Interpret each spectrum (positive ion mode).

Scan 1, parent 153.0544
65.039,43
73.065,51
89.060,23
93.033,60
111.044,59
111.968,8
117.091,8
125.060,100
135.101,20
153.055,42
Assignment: C8H8O3, [M+H]+: Vanillin or an isomer (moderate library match). COc1cc(C=O)ccc1O Alternative with the same formula: 3-Methylsalicylic acid (Cc1cccc(C(=O)O)c1O). Class: Phenols. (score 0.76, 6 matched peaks). RT 522 s.
Annotated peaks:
  65.039 = C5H5+ (loss of C3H4O3)
  93.033 = C6H5O+ (loss of C2H4O2)
  111.044 = C6H7O2+ (loss of C2H2O)
  125.060 = C7H9O2+ (loss of CO)
  153.055 = C8H9O3+ precursor

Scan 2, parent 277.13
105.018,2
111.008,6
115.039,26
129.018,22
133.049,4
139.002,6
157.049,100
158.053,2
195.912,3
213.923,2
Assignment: Level 2: Triethyl citrate | C12H20O7 | [M+H]+ | CCOC(=O)CC(O)(CC(=O)OCC)C(=O)OCC. Class: Organic acids and derivatives > Carboxylic acids and derivatives. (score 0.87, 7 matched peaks). RT 197 s.
Annotated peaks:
  105.018 = C3H5O4+
  111.008 = C5H3O3+
  115.039 = C5H7O3+
  129.018 = C5H5O4+
  133.049 = C5H9O4+
  157.049 = C7H9O4+

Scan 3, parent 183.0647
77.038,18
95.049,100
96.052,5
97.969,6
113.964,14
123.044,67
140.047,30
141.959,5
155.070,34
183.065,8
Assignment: [M+H]+, C9H10O4, COc1cc(C=O)cc(OC)c1O, Syringaldehyde [level 2]. Belongs to Phenols. RT 512 s.
Annotated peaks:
  77.038 = C6H5+ phenyl
  95.049 = C6H7O+ (loss of C3H4O3)
  123.044 = C7H7O2+ (loss of C2H4O2)
  155.070 = C8H11O3+ (loss of CO)
  183.065 = C9H11O4+ precursor

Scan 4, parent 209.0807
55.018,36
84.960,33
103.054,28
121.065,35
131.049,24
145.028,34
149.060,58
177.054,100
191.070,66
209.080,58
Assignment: Level 3: C11H12O4 | [M+H]+ | Sinapaldehyde or isomer | COc1cc(C=CC=O)cc(OC)c1O. Belongs to Benzenoids > Phenols. RT 639 s.
Annotated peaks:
  55.018 = C3H3O+
  103.054 = C8H7+
  121.065 = C8H9O+ (loss of C3H4O3)
  131.049 = C9H7O+ (loss of C2H6O3)
  145.028 = C9H5O2+ (loss of C2H8O2)
  149.060 = C9H9O2+ (loss of C2H4O2)
  177.054 = C10H9O3+ (loss of CH4O)
  191.070 = C11H11O3+ (loss of H2O)
  209.080 = C11H13O4+ precursor

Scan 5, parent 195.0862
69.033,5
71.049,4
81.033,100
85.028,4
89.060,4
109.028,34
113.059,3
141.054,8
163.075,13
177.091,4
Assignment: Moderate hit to Quebrachitol, COC1C(O)C(O)C(O)C(O)C1O; C7H14O6 as [M+H]+. The formula is firmer than the structure. Belongs to Organooxygen compounds. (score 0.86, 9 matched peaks). RT 125 s.
Annotated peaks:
  69.033 = C4H5O+
  71.049 = C4H7O+
  81.033 = C5H5O+
  85.028 = C4H5O2+
  109.028 = C6H5O2+ (loss of CH10O4)
  113.059 = C6H9O2+ (loss of CH6O4)

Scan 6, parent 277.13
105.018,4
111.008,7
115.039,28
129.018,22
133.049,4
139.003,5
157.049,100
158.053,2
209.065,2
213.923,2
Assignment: Triethyl citrate, C12H20O7, [M+H]+, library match (level 2). SMILES CCOC(=O)CC(O)(CC(=O)OCC)C(=O)OCC Regioisomers cannot be ruled out by MS2. Compound class: Organic acids and derivatives > Carboxylic acids and derivatives. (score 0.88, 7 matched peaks). RT 570 s.
Annotated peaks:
  105.018 = C3H5O4+
  111.008 = C5H3O3+
  115.039 = C5H7O3+
  129.018 = C5H5O4+
  133.049 = C5H9O4+
  157.049 = C7H9O4+

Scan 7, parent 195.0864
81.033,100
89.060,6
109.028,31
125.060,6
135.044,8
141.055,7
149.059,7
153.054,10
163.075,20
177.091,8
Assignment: Formula C7H14O6, ion [M+H]+. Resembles Quebrachitol (COC1C(O)C(O)C(O)C(O)C1O) but not peak for peak; possibly an isomer. Belongs to Organic oxygen compounds > Organooxygen compounds. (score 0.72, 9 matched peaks). RT 179 s.
Annotated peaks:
  81.033 = C5H5O+
  109.028 = C6H5O2+ (loss of CH10O4)

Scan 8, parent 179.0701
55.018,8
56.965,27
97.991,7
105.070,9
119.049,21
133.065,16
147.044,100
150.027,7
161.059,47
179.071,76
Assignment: C10H10O3, [M+H]+: Coniferyl aldehyde or an isomer (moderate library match). COc1cc(C=CC=O)ccc1O. Belongs to Benzenoids / Phenols. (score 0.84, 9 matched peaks). RT 602 s.
Annotated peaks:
  55.018 = C3H3O+
  105.070 = C8H9+ (loss of C2H2O3)
  119.049 = C8H7O+ (loss of C2H4O2)
  133.065 = C9H9O+ (loss of CH2O2)
  147.044 = C9H7O2+ (loss of CH4O)
  161.059 = C10H9O2+ (loss of H2O)
  179.071 = C10H11O3+ precursor

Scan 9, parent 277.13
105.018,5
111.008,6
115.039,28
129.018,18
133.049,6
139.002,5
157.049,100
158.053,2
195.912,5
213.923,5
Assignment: [M+H]+ of Triethyl citrate (C12H20O7); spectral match. CCOC(=O)CC(O)(CC(=O)OCC)C(=O)OCC Regioisomers cannot be ruled out by MS2. Belongs to Carboxylic acids and derivatives. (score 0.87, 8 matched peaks). RT 168 s.
Annotated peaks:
  105.018 = C3H5O4+
  111.008 = C5H3O3+
  115.039 = C5H7O3+
  129.018 = C5H5O4+
  133.049 = C5H9O4+
  157.049 = C7H9O4+

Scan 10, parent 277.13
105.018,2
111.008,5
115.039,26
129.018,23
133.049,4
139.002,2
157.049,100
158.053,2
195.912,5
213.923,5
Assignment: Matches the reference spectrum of Triethyl citrate. Formula C12H20O7, ion [M+H]+, structure CCOC(=O)CC(O)(CC(=O)OCC)C(=O)OCC. Isomers are not excluded. Compound class: Organic acids and derivatives / Carboxylic acids and derivatives. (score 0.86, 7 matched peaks). RT 183 s.
Annotated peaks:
  105.018 = C3H5O4+
  111.008 = C5H3O3+
  115.039 = C5H7O3+
  129.018 = C5H5O4+
  133.049 = C5H9O4+
  157.049 = C7H9O4+

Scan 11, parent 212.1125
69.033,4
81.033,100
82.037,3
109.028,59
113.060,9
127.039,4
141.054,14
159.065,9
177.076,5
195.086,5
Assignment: C7H14O6, [M+NH4]+: Quebrachitol or an isomer (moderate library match). C1(O)C(O)C(O)C(OC)C(O)C1O. (Organic oxygen compounds / Organooxygen compounds). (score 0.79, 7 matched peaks). RT 89 s.
Annotated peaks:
  81.033 = C5H5O+
  109.028 = C6H5O2+
  127.039 = C6H7O3+ (loss of CH11NO3)
  141.054 = C7H9O3+ (loss of H9NO3)
  159.065 = C7H11O4+ (loss of 2 H2O + NH3)
  177.076 = C7H13O5+ (loss of H2O + NH3)
  195.086 = C7H15O6+ (loss of NH3)

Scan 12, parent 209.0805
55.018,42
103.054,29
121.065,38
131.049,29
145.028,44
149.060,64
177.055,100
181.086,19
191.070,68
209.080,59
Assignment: Formula C11H12O4, ion [M+H]+. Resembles Sinapaldehyde (COc1cc(C=CC=O)cc(OC)c1O) but not peak for peak; possibly an isomer. Class: Benzenoids / Phenols. RT 660 s.
Annotated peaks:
  55.018 = C3H3O+
  103.054 = C8H7+
  121.065 = C8H9O+ (loss of C3H4O3)
  131.049 = C9H7O+ (loss of C2H6O3)
  145.028 = C9H5O2+ (loss of C2H8O2)
  149.060 = C9H9O2+ (loss of C2H4O2)
  177.055 = C10H9O3+ (loss of CH4O)
  191.070 = C11H11O3+ (loss of H2O)
  209.080 = C11H13O4+ precursor

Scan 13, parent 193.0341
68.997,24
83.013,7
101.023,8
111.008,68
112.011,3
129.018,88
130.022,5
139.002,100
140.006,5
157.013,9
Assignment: Neutral formula C6H8O7 ([M+H]+); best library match Citric acid, SMILES C(=O)(O)C(O)(CC(=O)O)CC(=O)O. Compound class: Organic acids and derivatives / Carboxylic acids and derivatives. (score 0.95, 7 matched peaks). RT 104 s.
Annotated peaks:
  68.997 = C3HO2+
  111.008 = C5H3O3+ (loss of CH6O4)
  129.018 = C5H5O4+ (loss of CH2O2 + H2O)
  157.013 = C6H5O5+ (loss of 2 H2O)

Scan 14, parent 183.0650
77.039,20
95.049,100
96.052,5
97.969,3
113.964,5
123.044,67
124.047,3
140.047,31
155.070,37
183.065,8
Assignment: [M+H]+, C9H10O4, COc1cc(C=O)cc(OC)c1O, Syringaldehyde [level 2]. Belongs to Benzenoids > Phenols. RT 499 s.
Annotated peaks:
  77.039 = C6H5+ phenyl
  95.049 = C6H7O+ (loss of C3H4O3)
  123.044 = C7H7O2+ (loss of C2H4O2)
  155.070 = C8H11O3+ (loss of CO)
  183.065 = C9H11O4+ precursor

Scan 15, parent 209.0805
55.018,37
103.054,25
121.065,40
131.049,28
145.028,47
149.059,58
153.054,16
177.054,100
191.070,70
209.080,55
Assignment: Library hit: Sinapaldehyde; C11H12O4; [M+H]+; c1(OC)cc(C=CC=O)cc(OC)c1O. Class: Benzenoids / Phenols. RT 560 s.
Annotated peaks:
  55.018 = C3H3O+
  103.054 = C8H7+
  121.065 = C8H9O+ (loss of C3H4O3)
  131.049 = C9H7O+ (loss of C2H6O3)
  145.028 = C9H5O2+ (loss of C2H8O2)
  149.059 = C9H9O2+ (loss of C2H4O2)
  153.054 = C8H9O3+ from *c1cc(OC)c(O)c(OC)c1
  177.054 = C10H9O3+ feruloyl acylium
  191.070 = C11H11O3+ (loss of H2O)
  209.080 = C11H13O4+ precursor

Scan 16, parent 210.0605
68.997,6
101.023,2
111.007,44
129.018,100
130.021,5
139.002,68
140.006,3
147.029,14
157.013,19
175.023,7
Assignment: Neutral formula C6H8O7 ([M+NH4]+); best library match Citric acid, SMILES O=C(O)CC(O)(CC(=O)O)C(=O)O. A positional isomer or stereoisomer could give the same spectrum. Class: Organic acids and derivatives / Carboxylic acids and derivatives. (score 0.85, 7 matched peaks). RT 109 s.
Annotated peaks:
  68.997 = C3HO2+
  111.007 = C5H3O3+ (loss of CH9NO4)
  129.018 = C5H5O4+ (loss of CH7NO3)
  147.029 = C5H7O5+ (loss of CH5NO2)
  157.013 = C6H5O5+ (loss of 2 H2O + NH3)
  175.023 = C6H7O6+ (loss of H2O + NH3)

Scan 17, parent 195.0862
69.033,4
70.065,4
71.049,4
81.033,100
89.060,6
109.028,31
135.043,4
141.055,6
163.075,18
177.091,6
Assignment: Formula C7H14O6, ion [M+H]+. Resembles Quebrachitol (C1(O)C(O)C(O)C(O)C(OC)C1O) but not peak for peak; possibly an isomer. Compound class: Organooxygen compounds. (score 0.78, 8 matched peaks). RT 147 s.
Annotated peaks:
  69.033 = C4H5O+
  71.049 = C4H7O+
  81.033 = C5H5O+
  109.028 = C6H5O2+ (loss of CH10O4)

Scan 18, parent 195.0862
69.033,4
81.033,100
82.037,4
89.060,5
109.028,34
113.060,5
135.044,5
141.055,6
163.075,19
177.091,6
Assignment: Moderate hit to Quebrachitol, COC1C(O)C(O)C(O)C(O)C1O; C7H14O6 as [M+H]+. The formula is firmer than the structure. Compound class: Organooxygen compounds. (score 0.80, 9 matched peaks). RT 157 s.
Annotated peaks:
  69.033 = C4H5O+
  81.033 = C5H5O+
  109.028 = C6H5O2+ (loss of CH10O4)
  113.060 = C6H9O2+ (loss of CH6O4)

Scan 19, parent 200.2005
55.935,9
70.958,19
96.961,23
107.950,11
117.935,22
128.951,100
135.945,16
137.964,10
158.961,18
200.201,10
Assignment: Unknown. RT 418 s.

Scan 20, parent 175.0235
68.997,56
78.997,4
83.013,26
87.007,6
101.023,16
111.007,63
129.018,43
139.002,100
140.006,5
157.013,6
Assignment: Formula C6H6O6, ion [M+H]+. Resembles Aconitic acid (O=C(O)C=C(CC(=O)O)C(=O)O) but not peak for peak; possibly an isomer. Belongs to Organic acids and derivatives > Carboxylic acids and derivatives. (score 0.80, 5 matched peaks). RT 103 s.
Annotated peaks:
  68.997 = C3HO2+
  111.007 = C5H3O3+ (loss of CH2O2 + H2O)
  129.018 = C5H5O4+ (loss of CH2O2)
  157.013 = C6H5O5+ (loss of H2O)

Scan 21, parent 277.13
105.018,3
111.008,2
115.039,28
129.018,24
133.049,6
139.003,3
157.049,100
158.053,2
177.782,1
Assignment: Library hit: Triethyl citrate; C12H20O7; [M+H]+; CCOC(=O)CC(O)(CC(=O)OCC)C(=O)OCC. A positional isomer or stereoisomer could give the same spectrum. (Carboxylic acids and derivatives). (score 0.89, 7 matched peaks). RT 141 s.
Annotated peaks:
  105.018 = C3H5O4+
  111.008 = C5H3O3+
  115.039 = C5H7O3+
  129.018 = C5H5O4+
  133.049 = C5H9O4+
  157.049 = C7H9O4+

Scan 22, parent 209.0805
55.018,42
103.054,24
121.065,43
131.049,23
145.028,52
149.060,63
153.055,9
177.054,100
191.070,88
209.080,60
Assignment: [M+H]+ of C11H12O4. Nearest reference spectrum Sinapaldehyde, COc1cc(C=CC=O)cc(OC)c1O; the fit is partial, so an isomer is as likely. Belongs to Benzenoids / Phenols. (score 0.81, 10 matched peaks). RT 671 s.
Annotated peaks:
  55.018 = C3H3O+
  103.054 = C8H7+
  121.065 = C8H9O+ (loss of C3H4O3)
  131.049 = C9H7O+ (loss of C2H6O3)
  145.028 = C9H5O2+ (loss of C2H8O2)
  149.060 = C9H9O2+ (loss of C2H4O2)
  153.055 = C8H9O3+ (loss of C3H4O)
  177.054 = C10H9O3+ (loss of CH4O)
  191.070 = C11H11O3+ (loss of H2O)
  209.080 = C11H13O4+ precursor

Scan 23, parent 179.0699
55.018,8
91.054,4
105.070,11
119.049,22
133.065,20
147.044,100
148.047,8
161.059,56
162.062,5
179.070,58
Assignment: Neutral formula C10H10O3 ([M+H]+); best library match Coniferyl aldehyde, SMILES C(=O)C=Cc1ccc(O)c(OC)c1. Isomers are not excluded. Compound class: Phenols. RT 570 s.
Annotated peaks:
  55.018 = C3H3O+
  91.054 = C7H7+ benzyl/tropylium
  105.070 = C8H9+ (loss of C2H2O3)
  119.049 = C8H7O+ (loss of C2H4O2)
  133.065 = C9H9O+ (loss of CH2O2)
  147.044 = C9H7O2+ coumaroyl acylium
  161.059 = C10H9O2+ (loss of H2O)
  179.070 = C10H11O3+ precursor

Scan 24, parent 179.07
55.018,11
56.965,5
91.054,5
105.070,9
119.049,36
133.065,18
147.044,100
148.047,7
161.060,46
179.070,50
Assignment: [M+H]+, C10H10O3, COc1cc(C=CC=O)ccc1O, Coniferyl aldehyde [level 2]. Belongs to Benzenoids > Phenols. RT 580 s.
Annotated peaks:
  55.018 = C3H3O+
  91.054 = C7H7+ benzyl/tropylium
  105.070 = C8H9+ (loss of C2H2O3)
  119.049 = C8H7O+ (loss of C2H4O2)
  133.065 = C9H9O+ (loss of CH2O2)
  147.044 = C9H7O2+ coumaroyl acylium
  161.060 = C10H9O2+ (loss of H2O)
  179.070 = C10H11O3+ precursor

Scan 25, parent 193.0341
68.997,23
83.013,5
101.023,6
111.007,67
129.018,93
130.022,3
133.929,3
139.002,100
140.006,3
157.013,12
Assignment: Citric acid, C6H8O7, [M+H]+, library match (level 2). SMILES O=C(O)CC(O)(CC(=O)O)C(=O)O Regioisomers cannot be ruled out by MS2. (Carboxylic acids and derivatives). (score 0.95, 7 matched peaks). RT 115 s.
Annotated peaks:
  68.997 = C3HO2+
  111.007 = C5H3O3+ (loss of CH6O4)
  129.018 = C5H5O4+ (loss of CH2O2 + H2O)
  157.013 = C6H5O5+ (loss of 2 H2O)

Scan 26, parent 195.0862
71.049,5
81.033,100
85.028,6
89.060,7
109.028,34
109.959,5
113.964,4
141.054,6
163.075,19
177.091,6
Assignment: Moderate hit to Quebrachitol, COC1C(O)C(O)C(O)C(O)C1O; C7H14O6 as [M+H]+. The formula is firmer than the structure. (Organic oxygen compounds / Organooxygen compounds). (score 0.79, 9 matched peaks). RT 168 s.
Annotated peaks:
  71.049 = C4H7O+
  81.033 = C5H5O+
  85.028 = C4H5O2+
  109.028 = C6H5O2+ (loss of CH10O4)

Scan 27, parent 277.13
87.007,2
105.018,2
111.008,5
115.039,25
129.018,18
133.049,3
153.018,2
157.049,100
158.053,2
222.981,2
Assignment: Putatively Triethyl citrate (C12H20O7, [M+H]+): CCOC(=O)CC(O)(CC(=O)OCC)C(=O)OCC Isomers are not excluded. Compound class: Organic acids and derivatives / Carboxylic acids and derivatives. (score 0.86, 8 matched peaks). RT 154 s.
Annotated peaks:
  87.007 = C3H3O3+
  105.018 = C3H5O4+
  111.008 = C5H3O3+
  115.039 = C5H7O3+
  129.018 = C5H5O4+
  133.049 = C5H9O4+
  157.049 = C7H9O4+

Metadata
Organisms in the study include: Bacteria, Fungi
Acquired on: Q Exactive Plus
Preparation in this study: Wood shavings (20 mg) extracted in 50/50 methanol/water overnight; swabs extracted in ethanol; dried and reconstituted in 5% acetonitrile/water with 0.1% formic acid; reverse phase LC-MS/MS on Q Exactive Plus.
Method: reverse phase LC-MS/MS, Q Exactive Plus
Extract: 50% methanol soak
Material: wood shavings extract
Dataset: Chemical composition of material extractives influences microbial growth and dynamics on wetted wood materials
